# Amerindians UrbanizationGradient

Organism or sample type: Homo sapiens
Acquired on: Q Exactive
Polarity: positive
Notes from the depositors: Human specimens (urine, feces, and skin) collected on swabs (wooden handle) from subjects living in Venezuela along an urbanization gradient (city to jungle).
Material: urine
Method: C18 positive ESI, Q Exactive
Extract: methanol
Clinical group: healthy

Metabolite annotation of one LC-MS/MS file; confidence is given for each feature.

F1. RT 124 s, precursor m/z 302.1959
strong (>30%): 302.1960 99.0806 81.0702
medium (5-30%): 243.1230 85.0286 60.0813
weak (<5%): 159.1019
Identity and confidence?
C15H28NO5+; most likely C15H27NO5 as [M+H]+. No structure assigned. (p = 0.94).
Peaks: 60.0813: C3H10N+; 81.0702: C6H9+; 85.0286: C4H5O2+; 99.0806: C6H11O+; 159.1019: C8H15O3+; 243.1230: C12H19O5+ (C3H9N lost); 302.1960: C15H28NO5+ (precursor)
Chance of each structure for C15H27NO5 [M+H]+: 0.12 CC1CCCC(CC(=O)OC(CC(=O)[O-])C[N+](C)(C)C)O1 (in silico); 0.03 CCC1CCC(CC(=O)OC(CC(=O)[O-])C[N+](C)(C)C)O1 (in silico); 0.85 something else

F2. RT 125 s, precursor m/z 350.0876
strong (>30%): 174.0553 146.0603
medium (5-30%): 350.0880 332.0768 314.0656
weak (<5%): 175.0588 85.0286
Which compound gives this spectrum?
C16H16NO8+; most likely C16H15NO8 as [M+H]+. No structure assigned. (p = 0.97).
Peaks: 85.0286: C4H5O2+; 146.0603: C9H8NO+; 174.0553: C10H8NO2+; 314.0656: C16H12NO6+ (2 H2O lost); 332.0768: C16H14NO7+ (H2O lost); 350.0880: C16H16NO8+ (precursor)

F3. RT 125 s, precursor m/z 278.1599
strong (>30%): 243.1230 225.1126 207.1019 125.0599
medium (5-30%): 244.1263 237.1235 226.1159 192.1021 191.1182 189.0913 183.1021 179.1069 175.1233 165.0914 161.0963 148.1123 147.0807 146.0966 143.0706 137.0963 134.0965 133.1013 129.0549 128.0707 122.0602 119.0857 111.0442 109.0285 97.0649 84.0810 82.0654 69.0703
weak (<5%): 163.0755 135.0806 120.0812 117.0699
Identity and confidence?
C12H24NO6+; most likely C12H20O6 as [M+NH4]+. No structure assigned. (p = 0.98).
Peaks: 69.0703: C5H9+; 97.0649: C6H9O+; 109.0285: C6H5O2+; 111.0442: C6H7O2+; 117.0699: C9H9+; 119.0857: C9H11+; 125.0599: C7H9O2+; 129.0549: C6H9O3+; 133.1013: C10H13+; 135.0806: C9H11O+; 137.0963: C9H13O+; 143.0706: C7H11O3+; 147.0807: C10H11O+; 161.0963: C11H13O+; 163.0755: C10H11O2+; 165.0914: C10H13O2+; 179.1069: C11H15O2+ (CH9NO4 lost); 183.1021: C10H15O3+ (C2H9NO3 lost); 189.0913: C12H13O2+ (H11NO4 lost); 192.1021: C11H14NO2+ (CH10O4 lost); 207.1019: C12H15O3+ (H9NO3 lost); 225.1126: C12H17O4+ (2 H2O + NH3 lost); 243.1230: C12H19O5+ (H2O + NH3 lost)

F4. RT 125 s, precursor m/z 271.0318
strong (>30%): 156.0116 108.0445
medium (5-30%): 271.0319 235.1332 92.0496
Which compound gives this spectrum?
Neutral formula C9H10N4O2S2 ([M+H]+); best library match sulfamethizole, SMILES Cc1nnc(NS(=O)(=O)c2ccc(N)cc2)s1. A positional isomer or stereoisomer could give the same spectrum. (Benzenoids / Benzene and substituted derivatives).
Peaks: 92.0496: C6H6N+ (*c1ccc(N)cc1); 108.0445: C6H6NO+; 156.0116: C6H6NO2S+ (*S(=O)(=O)c1ccc(N)cc1); 271.0319: C9H11N4O2S2+ (precursor)

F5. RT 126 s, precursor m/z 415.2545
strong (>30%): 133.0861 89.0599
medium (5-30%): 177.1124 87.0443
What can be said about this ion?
Tentative: Nonaethylene glycol (C18H38O10, [M+H]+), OCCOCCOCCOCCOCCOCCOCCOCCOCCO, or a close isomer. Class: Organic oxygen compounds / Organooxygen compounds.
Peaks: 87.0443: C4H7O2+; 89.0599: C4H9O2+; 133.0861: C6H13O3+; 177.1124: C8H17O4+

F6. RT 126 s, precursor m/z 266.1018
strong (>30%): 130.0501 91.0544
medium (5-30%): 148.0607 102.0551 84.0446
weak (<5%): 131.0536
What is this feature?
N-Phenylacetylglutamic acid, C13H15NO5, [M+H]+, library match (level 2). SMILES O=C(O)CCC(NC(=O)Cc1ccccc1)C(=O)O. (Organic acids and derivatives > Carboxylic acids and derivatives).
Peaks: 84.0446: C4H6NO+; 91.0544: C7H7+ benzyl/tropylium; 102.0551: C4H8NO2+; 130.0501: C5H8NO3+; 148.0607: C5H10NO4+ (*NC(CCC(=O)O)C(=O)O)

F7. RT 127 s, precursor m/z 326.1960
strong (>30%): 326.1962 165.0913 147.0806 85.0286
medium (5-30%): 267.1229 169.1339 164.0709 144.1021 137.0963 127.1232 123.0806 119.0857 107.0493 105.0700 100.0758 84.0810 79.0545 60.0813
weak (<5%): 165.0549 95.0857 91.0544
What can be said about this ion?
Lipid: CAR 10:3;O (C17H27NO5, [M+H]+).
Peaks: 60.0813: C3H10N+; 79.0545: C6H7+; 84.0810: C5H10N+; 85.0286: C4H5O2+; 91.0544: C7H7+; 95.0857: C7H11+; 100.0758: C5H10NO+; 105.0700: C8H9+; 107.0493: C7H7O+; 119.0857: C9H11+; 123.0806: C8H11O+; 137.0963: C9H13O+; 144.1021: C7H14NO2+; 147.0806: C10H11O+; 164.0709: C9H10NO2+; 165.0549: C9H9O3+; 165.0913: C10H13O2+; 267.1229: C14H19O5+ (C3H9N lost); 326.1962: C17H28NO5+ (precursor)

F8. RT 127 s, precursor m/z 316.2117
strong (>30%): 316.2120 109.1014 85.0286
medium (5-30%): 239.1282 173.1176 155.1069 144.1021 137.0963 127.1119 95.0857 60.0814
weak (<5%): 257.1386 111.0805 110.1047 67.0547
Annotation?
Fragments are those of a acylcarnitine. Mass fits CAR 9:1;O, C16H29NO5, as [M+H]+.
Peaks: 60.0814: C3H10N+; 67.0547: C5H7+; 85.0286: C4H5O2+; 95.0857: C7H11+; 109.1014: C8H13+; 111.0805: C7H11O+; 127.1119: C8H15O+; 137.0963: C9H13O+; 144.1021: C7H14NO2+; 155.1069: C9H15O2+; 173.1176: C9H17O3+; 239.1282: C13H19O4+ (C3H11NO lost); 257.1386: C13H21O5+ (C3H9N lost); 316.2120: C16H30NO5+ (precursor)

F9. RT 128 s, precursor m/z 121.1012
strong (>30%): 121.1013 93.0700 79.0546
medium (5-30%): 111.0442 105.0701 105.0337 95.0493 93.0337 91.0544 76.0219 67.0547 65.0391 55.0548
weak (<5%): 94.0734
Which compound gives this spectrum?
Composition C9H13+; not identified further. (p = 1.00).
Peaks: 55.0548: C4H7+ (C5H6 lost); 65.0391: C5H5+ (C4H8 lost); 67.0547: C5H7+ (C4H6 lost); 79.0546: C6H7+ (C3H6 lost); 91.0544: C7H7+ (C2H6 lost); 93.0700: C7H9+ (C2H4 lost); 105.0701: C8H9+ (CH4 lost); 121.1013: C9H13+ (precursor)

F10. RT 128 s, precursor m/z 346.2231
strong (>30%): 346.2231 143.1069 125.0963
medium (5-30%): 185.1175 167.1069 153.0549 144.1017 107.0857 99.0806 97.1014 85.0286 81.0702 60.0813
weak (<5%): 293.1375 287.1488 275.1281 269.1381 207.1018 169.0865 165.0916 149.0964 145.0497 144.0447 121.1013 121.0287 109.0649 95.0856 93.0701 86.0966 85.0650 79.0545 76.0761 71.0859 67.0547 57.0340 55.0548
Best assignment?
Lipid: CAR 10:1;O2 (C17H31NO6, [M+H]+). The places of the oxygens and of any double bond are not determined.
Peaks: 55.0548: C4H7+; 57.0340: C3H5O+; 60.0813: C3H10N+; 67.0547: C5H7+; 71.0859: C5H11+; 76.0761: C3H10NO+; 79.0545: C6H7+; 81.0702: C6H9+; 85.0286: C4H5O2+; 85.0650: C5H9O+; 86.0966: C5H12N+; 93.0701: C7H9+; 95.0856: C7H11+; 97.1014: C7H13+; 99.0806: C6H11O+; 107.0857: C8H11+; 109.0649: C7H9O+; 121.0287: C7H5O2+; 121.1013: C9H13+; 125.0963: C8H13O+; 143.1069: C8H15O2+; 144.0447: C9H6NO+; 144.1017: C7H14NO2+; 145.0497: C6H9O4+; 149.0964: C10H13O+; 153.0549: C8H9O3+; 165.0916: C10H13O2+; 167.1069: C10H15O2+; 169.0865: C9H13O3+; 185.1175: C10H17O3+; 269.1381: C14H21O5+ (C3H11NO lost); 287.1488: C14H23O6+ (C3H9N lost); 346.2231: C17H32NO6+ (precursor)

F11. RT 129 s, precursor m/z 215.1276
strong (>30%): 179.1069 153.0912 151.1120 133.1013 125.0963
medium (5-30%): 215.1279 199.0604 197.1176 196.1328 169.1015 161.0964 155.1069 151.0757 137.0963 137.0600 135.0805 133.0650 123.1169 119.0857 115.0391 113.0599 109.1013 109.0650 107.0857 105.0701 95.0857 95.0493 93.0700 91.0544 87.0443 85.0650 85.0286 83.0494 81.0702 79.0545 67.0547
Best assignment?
Composition C11H19O4+; not identified further. (p = 0.99).
Peaks: 67.0547: C5H7+; 79.0545: C6H7+; 81.0702: C6H9+; 83.0494: C5H7O+; 85.0286: C4H5O2+; 85.0650: C5H9O+; 87.0443: C4H7O2+; 91.0544: C7H7+; 93.0700: C7H9+; 95.0493: C6H7O+; 95.0857: C7H11+; 105.0701: C8H9+; 107.0857: C8H11+; 109.0650: C7H9O+; 109.1013: C8H13+; 113.0599: C6H9O2+; 115.0391: C5H7O3+; 119.0857: C9H11+ (C2H8O4 lost); 123.1169: C9H15+ (C2H4O4 lost); 125.0963: C8H13O+ (C3H6O3 lost); 133.0650: C9H9O+ (C2H10O3 lost); 133.1013: C10H13+ (CH6O4 lost); 135.0805: C9H11O+ (C2H8O3 lost); 137.0600: C8H9O2+ (C3H10O2 lost); 137.0963: C9H13O+ (C2H6O3 lost); 151.0757: C9H11O2+ (C2H8O2 lost); 151.1120: C10H15O+ (CH2O2 + H2O lost); 153.0912: C9H13O2+ (C2H6O2 lost); 155.1069: C9H15O2+ (C2H4O2 lost); 161.0964: C11H13O+ (3 H2O lost); 179.1069: C11H15O2+ (2 H2O lost); 197.1176: C11H17O3+ (H2O lost); 215.1279: C11H19O4+ (precursor)

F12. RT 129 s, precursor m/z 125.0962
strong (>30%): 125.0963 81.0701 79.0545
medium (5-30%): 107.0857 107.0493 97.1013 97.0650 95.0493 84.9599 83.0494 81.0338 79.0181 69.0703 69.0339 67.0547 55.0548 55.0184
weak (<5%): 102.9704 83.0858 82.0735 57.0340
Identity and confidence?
Composition C8H13O+; not identified further. (p = 0.99) May be an in-source fragment of F10.
Peaks: 55.0184: C3H3O+ (C5H10 lost); 55.0548: C4H7+ (C4H6O lost); 57.0340: C3H5O+ (C5H8 lost); 67.0547: C5H7+ (C3H6O lost); 69.0339: C4H5O+ (C4H8 lost); 69.0703: C5H9+ (C3H4O lost); 79.0545: C6H7+ (C2H6O lost); 81.0338: C5H5O+ (C3H8 lost); 81.0701: C6H9+ (C2H4O lost); 83.0494: C5H7O+ (C3H6 lost); 83.0858: C6H11+ (C2H2O lost); 95.0493: C6H7O+ (C2H6 lost); 97.0650: C6H9O+ (C2H4 lost); 97.1013: C7H13+ (CO lost); 107.0857: C8H11+ (H2O lost); 125.0963: C8H13O+ (precursor)

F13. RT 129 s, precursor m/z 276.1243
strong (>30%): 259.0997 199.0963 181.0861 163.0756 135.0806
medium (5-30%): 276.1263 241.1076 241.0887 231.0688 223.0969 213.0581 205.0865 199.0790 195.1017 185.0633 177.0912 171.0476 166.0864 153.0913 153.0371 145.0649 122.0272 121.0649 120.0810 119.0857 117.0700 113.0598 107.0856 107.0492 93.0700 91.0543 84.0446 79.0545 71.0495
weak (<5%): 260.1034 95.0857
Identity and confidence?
C12H22NO4S+; most likely C12H18O4S as [M+NH4]+. No structure assigned. (p = 0.91).
Peaks: 71.0495: C4H7O+; 79.0545: C6H7+; 91.0543: C7H7+; 93.0700: C7H9+; 95.0857: C7H11+; 107.0492: C7H7O+; 107.0856: C8H11+; 113.0598: C6H9O2+; 117.0700: C9H9+; 119.0857: C9H11+; 121.0649: C8H9O+; 135.0806: C9H11O+; 145.0649: C10H9O+; 153.0913: C9H13O2+; 163.0756: C10H11O2+; 166.0864: C9H12NO2+; 171.0476: C8H11O2S+; 177.0912: C11H13O2+ (CH9NO2S lost); 181.0861: C10H13O3+ (C2H9NOS lost); 185.0633: C9H13O2S+ (C3H9NO2 lost); 195.1017: C11H15O3+ (CH7NOS lost); 199.0790: C10H15O2S+ (C2H7NO2 lost); 199.0963: C10H15O4+ (C2H7NS lost); 213.0581: C10H13O3S+ (C2H9NO lost); 231.0688: C10H15O4S+ (C2H7N lost); 241.0887: C12H17O3S+ (H2O + NH3 lost); 259.0997: C12H19O4S+ (NH3 lost); 276.1263: C12H22NO4S+ (precursor)

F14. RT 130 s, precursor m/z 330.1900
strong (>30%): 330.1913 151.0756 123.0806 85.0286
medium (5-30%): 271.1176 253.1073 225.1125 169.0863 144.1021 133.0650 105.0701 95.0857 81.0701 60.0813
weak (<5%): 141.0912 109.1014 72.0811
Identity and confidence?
Level 3: CAR 9:2;O2 | C16H27NO6 | [M+H]+. The places of the oxygens and of any double bond are not determined.
Peaks: 60.0813: C3H10N+; 72.0811: C4H10N+; 81.0701: C6H9+; 85.0286: C4H5O2+; 95.0857: C7H11+; 105.0701: C8H9+; 109.1014: C8H13+; 123.0806: C8H11O+; 133.0650: C9H9O+; 141.0912: C8H13O2+; 144.1021: C7H14NO2+; 151.0756: C9H11O2+; 169.0863: C9H13O3+; 225.1125: C12H17O4+; 253.1073: C13H17O5+ (C3H11NO lost); 271.1176: C13H19O6+ (C3H9N lost); 330.1913: C16H28NO6+ (precursor)

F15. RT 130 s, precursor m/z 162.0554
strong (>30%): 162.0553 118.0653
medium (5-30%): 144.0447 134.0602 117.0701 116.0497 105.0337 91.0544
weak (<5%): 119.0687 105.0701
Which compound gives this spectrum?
Formula C9H7NO2, ion [M+H]+. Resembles Indole-3-carboxylic acid (O=C(O)c1c[nH]c2ccccc12) but not peak for peak; possibly an isomer. Class: Indoles and derivatives.
Peaks: 91.0544: C7H7+ (C2HNO2 lost); 116.0497: C8H6N+ (CH2O2 lost); 118.0653: C8H8N+ (CO2 lost); 134.0602: C8H8NO+ (CO lost); 144.0447: C9H6NO+ (H2O lost); 162.0553: C9H8NO2+ (precursor)

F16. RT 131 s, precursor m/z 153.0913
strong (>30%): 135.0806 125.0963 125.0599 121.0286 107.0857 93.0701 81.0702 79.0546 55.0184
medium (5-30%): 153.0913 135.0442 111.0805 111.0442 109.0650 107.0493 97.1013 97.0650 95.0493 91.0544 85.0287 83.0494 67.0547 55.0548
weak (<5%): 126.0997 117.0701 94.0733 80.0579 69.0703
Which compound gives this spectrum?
Composition C9H13O2+; not identified further. (p = 1.00) Co-elutes with F11, which gives this ion as a fragment: possibly formed in the source.
Peaks: 55.0184: C3H3O+ (C6H10O lost); 55.0548: C4H7+ (C5H6O2 lost); 67.0547: C5H7+ (C4H6O2 lost); 69.0703: C5H9+ (C4H4O2 lost); 79.0546: C6H7+ (C3H6O2 lost); 81.0702: C6H9+ (C3H4O2 lost); 83.0494: C5H7O+ (C4H6O lost); 85.0287: C4H5O2+ (C5H8 lost); 91.0544: C7H7+ (C2H6O2 lost); 93.0701: C7H9+ (C2H4O2 lost); 95.0493: C6H7O+ (C3H6O lost); 97.0650: C6H9O+ (C3H4O lost); 97.1013: C7H13+ (C2O2 lost); 107.0493: C7H7O+ (C2H6O lost); 107.0857: C8H11+ (CH2O2 lost); 109.0650: C7H9O+ (C2H4O lost); 111.0442: C6H7O2+ (C3H6 lost); 111.0805: C7H11O+ (C2H2O lost); 117.0701: C9H9+ (2 H2O lost); 125.0599: C7H9O2+ (C2H4 lost); 125.0963: C8H13O+ (CO lost); 135.0806: C9H11O+ (H2O lost); 153.0913: C9H13O2+ (precursor)

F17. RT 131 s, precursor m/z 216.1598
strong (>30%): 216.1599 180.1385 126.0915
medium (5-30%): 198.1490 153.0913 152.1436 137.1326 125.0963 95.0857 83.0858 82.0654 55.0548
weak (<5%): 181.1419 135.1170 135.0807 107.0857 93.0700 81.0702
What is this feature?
Composition C11H22NO3+; not identified further. (p = 1.00).
Peaks: 55.0548: C4H7+; 81.0702: C6H9+; 82.0654: C5H8N+; 83.0858: C6H11+; 93.0700: C7H9+; 95.0857: C7H11+; 107.0857: C8H11+; 125.0963: C8H13O+ (C3H9NO2 lost); 126.0915: C7H12NO+ (C4H10O2 lost); 135.0807: C9H11O+ (C2H11NO2 lost); 135.1170: C10H15+ (CH7NO3 lost); 137.1326: C10H17+ (CH5NO3 lost); 152.1436: C10H18N+ (CH2O2 + H2O lost); 153.0913: C9H13O2+ (C2H9NO lost); 180.1385: C11H18NO+ (2 H2O lost); 198.1490: C11H20NO2+ (H2O lost); 216.1599: C11H22NO3+ (precursor)

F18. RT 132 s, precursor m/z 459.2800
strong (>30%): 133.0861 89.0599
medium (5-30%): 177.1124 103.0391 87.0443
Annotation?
[M+H]+ of C20H42O11: decaethylene glycol, OCCOCCOCCOCCOCCOCCOCCOCCOCCOCCO. Class: Organooxygen compounds. (p = 0.91).
Peaks: 87.0443: C4H7O2+; 89.0599: C4H9O2+ (*CCOCCO); 103.0391: C4H7O3+; 133.0861: C6H13O3+ (*CCOCCOCCO); 177.1124: C8H17O4+ (*CCOCCOCCOCCO)
Chance of each structure for C20H42O11 [M+H]+: 0.91 decaethylene glycol, OCCOCCOCCOCCOCCOCCOCCOCCOCCOCCO; 0.09 something else
